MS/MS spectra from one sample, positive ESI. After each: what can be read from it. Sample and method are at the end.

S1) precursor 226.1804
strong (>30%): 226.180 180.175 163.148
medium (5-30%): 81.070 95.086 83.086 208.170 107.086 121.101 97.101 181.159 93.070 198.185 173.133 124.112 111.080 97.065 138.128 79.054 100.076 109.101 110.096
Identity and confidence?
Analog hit: Brassylic acid | O=C(O)CCCCCCCCCCCC(=O)O | [M+H-H2O]+ | delta -0.9840 | +HN -O. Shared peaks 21, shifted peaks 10. Ion formula C13H24NO2+. Suggests O replaced by NH (such as acid to amide). Treat the relationship as a lead only. Observed at 9.2 min.
Peak assignments: 79.054: C6H7+ | 81.070: C6H9+ | 83.086: C6H11+ | 93.070: C7H9+ | 95.086: C7H11+ | 97.065: C6H9O+ | 97.101: C7H13+ | 100.076: C5H10NO+ | 107.086: C8H11+ | 109.101: C8H13+ | 110.096: C7H12N+ | 111.080: C7H11O+ | 121.101: C9H13+ | 124.112: C8H14N+ | 138.128: C9H16N+ | 163.148: C12H19+ | 173.133: C13H17+ | 180.175: C12H22N+ | 181.159: C12H21O+ | 208.170: C13H22NO+ | 226.180: C13H24NO2+ (precursor)

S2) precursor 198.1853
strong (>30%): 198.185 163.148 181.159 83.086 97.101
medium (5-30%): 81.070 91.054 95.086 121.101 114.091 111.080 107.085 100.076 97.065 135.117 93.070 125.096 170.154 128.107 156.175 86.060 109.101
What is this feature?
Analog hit: 3-hydroxylauric acid | CCCCCCCCCC(O)CC(=O)O | [M+H-H2O]+ | delta -0.9840 | +HN -O. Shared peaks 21, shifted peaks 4. That gives C12H24NO+. Reads as O replaced by NH (such as acid to amide). The scaffold is a hypothesis. Observed at 9.2 min.
Peak assignments: 81.070: C6H9+ | 83.086: C6H11+ | 86.060: C4H8NO+ | 93.070: C7H9+ | 95.086: C7H11+ | 97.065: C6H9O+ | 97.101: C7H13+ | 100.076: C5H10NO+ | 107.085: C8H11+ | 109.101: C8H13+ | 111.080: C7H11O+ | 114.091: C6H12NO+ | 121.101: C9H13+ | 125.096: C8H13O+ | 128.107: C7H14NO+ | 135.117: C10H15+ | 163.148: C12H19+ | 181.159: C12H21O+ | 198.185: C12H24NO+ (precursor)

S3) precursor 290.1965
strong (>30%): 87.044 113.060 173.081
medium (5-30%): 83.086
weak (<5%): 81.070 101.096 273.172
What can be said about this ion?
Composition C14H28NO5+; not identified further. Observed at 9.2 min.
Peak assignments: 83.086: C6H11+ | 87.044: C4H7O2+ | 113.060: C6H9O2+ | 173.081: C8H13O4+

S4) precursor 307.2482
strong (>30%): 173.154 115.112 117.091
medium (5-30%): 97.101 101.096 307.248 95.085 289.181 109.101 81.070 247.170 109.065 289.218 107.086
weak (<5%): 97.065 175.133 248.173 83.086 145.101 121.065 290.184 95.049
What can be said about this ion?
Ion C16H35O5+, likely [M+H]+ of C16H34O5; structure open. Class: Organooxygen compounds. Observed at 9.2 min.
Peak assignments: 81.070: C6H9+ | 83.086: C6H11+ | 95.049: C6H7O+ | 95.085: C7H11+ | 97.065: C6H9O+ | 97.101: C7H13+ | 101.096: C6H13O+ | 107.086: C8H11+ | 109.065: C7H9O+ | 109.101: C8H13+ | 115.112: C7H15O+ | 117.091: C6H13O2+ | 121.065: C8H9O+ | 145.101: C11H13+ | 173.154: C10H21O2+ | 175.133: C9H19O3+ | 307.248: C16H35O5+ (precursor)

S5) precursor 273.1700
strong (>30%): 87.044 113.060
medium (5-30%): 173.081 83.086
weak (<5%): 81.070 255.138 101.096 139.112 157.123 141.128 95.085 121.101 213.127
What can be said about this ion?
Best ion formula, uncertain: C14H25O5+. Observed at 9.2 min.
Peak assignments: 81.070: C6H9+ | 83.086: C6H11+ | 87.044: C4H7O2+ | 113.060: C6H9O2+ | 173.081: C8H13O4+

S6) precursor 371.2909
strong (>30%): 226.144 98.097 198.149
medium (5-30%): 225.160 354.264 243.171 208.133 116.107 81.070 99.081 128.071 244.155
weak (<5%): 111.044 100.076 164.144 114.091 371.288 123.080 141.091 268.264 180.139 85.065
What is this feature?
Composition C20H39N2O4+; not identified further. Observed at 9.3 min.
Peak assignments: 81.070: C6H9+ | 98.097: C6H12N+ | 99.081: C6H11O+ | 111.044: C6H7O2+ | 116.107: C6H14NO+ | 128.071: C6H10NO2+ | 198.149: C11H20NO2+ | 225.160: C12H21N2O2+ | 226.144: C12H20NO3+ | 243.171: C12H23N2O3+ | 244.155: C12H22NO4+ | 354.264: C20H36NO4+ | 371.288: C20H39N2O4+ (precursor)

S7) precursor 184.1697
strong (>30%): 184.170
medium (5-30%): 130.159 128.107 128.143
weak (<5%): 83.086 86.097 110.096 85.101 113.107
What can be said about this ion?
Ion C11H22NO+, likely [M+H]+ of C11H21NO; structure open. Observed at 9.3 min.
Ranked candidates for C11H21NO [M+H]+: N,N-dibutylprop-2-enamide, C=CC(=O)N(CCCC)CCCC, p=0.14 | something else, p=0.86
Peak assignments: 83.086: C6H11+ | 86.097: C5H12N+ | 110.096: C7H12N+ | 128.107: C7H14NO+ | 128.143: C8H18N+ | 130.159: C8H20N+ | 184.170: C11H22NO+ (precursor)

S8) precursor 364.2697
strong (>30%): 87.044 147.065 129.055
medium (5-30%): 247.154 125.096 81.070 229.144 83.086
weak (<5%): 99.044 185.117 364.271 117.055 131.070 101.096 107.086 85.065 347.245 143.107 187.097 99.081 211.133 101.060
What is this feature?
Ion C18H38NO6+, likely [M+NH4]+ of C18H34O6; structure open. Observed at 9.3 min.
Peak assignments: 81.070: C6H9+ | 83.086: C6H11+ | 87.044: C4H7O2+ | 99.044: C5H7O2+ | 117.055: C5H9O3+ | 125.096: C8H13O+ | 129.055: C6H9O3+ | 147.065: C6H11O4+ | 185.117: C10H17O3+ | 247.154: C12H23O5+ | 364.271: C18H38NO6+ (precursor)

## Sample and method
Source given for the study: environmental samples
Instrument: Q Exactive
Study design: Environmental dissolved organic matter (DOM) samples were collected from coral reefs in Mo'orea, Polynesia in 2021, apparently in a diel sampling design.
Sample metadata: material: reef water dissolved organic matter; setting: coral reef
Study: Moorea2021 Diel PearlJam Recharge
